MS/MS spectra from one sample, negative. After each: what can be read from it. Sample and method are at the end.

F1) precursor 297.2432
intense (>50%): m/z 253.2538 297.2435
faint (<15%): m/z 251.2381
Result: Composition C18H33O3-; not identified further. Likely class: Fatty Acyls. Confidence 1.00.
Fragment ions: 251.2381 C17H31O- loss of CH2O2 | 253.2538 C17H33O- loss of CO2 | 297.2435 precursor

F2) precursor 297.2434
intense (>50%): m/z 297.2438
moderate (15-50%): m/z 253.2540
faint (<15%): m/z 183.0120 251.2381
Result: Composition C18H33O3-; not identified further. Likely class: Fatty Acyls. Confidence 1.00.
Fragment ions: 251.2381 C17H31O- loss of CH2O2 | 253.2540 C17H33O- loss of CO2 | 297.2438 precursor

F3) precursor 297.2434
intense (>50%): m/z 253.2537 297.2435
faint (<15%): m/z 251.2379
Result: Composition C18H33O3-; not identified further. Likely class: Fatty Acyls. Confidence 1.00.
Fragment ions: 251.2379 C17H31O- loss of CH2O2 | 253.2537 C17H33O- loss of CO2 | 297.2435 precursor

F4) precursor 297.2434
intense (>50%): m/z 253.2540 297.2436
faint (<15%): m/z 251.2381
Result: Composition C18H33O3-; not identified further. Likely class: Fatty Acyls. Confidence 1.00.
Fragment ions: 251.2381 C17H31O- loss of CH2O2 | 253.2540 C17H33O- loss of CO2 | 297.2436 precursor

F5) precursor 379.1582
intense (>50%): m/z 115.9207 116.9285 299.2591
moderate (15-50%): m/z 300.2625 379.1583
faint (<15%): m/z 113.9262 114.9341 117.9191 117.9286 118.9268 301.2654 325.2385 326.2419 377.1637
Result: No annotation.

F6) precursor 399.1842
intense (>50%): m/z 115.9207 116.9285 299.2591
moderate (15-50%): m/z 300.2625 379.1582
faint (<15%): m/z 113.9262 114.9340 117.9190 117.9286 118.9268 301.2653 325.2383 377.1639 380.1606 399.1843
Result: No annotation.

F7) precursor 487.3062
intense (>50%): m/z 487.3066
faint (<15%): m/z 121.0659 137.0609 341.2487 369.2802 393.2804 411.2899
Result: Composition C29H43O6-; not identified further. Confidence 0.99.
Fragment ions: 121.0659 C8H9O- | 137.0609 C8H9O2- | 341.2487 C23H33O2- loss of C6H10O4 | 369.2802 C25H37O2- loss of C4H6O4 | 393.2804 C27H37O2- loss of C2H6O4 | 411.2899 C27H39O3- loss of C2H4O3 | 487.3066 precursor

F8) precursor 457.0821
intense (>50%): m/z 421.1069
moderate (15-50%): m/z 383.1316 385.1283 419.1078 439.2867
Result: No confident match or formula.
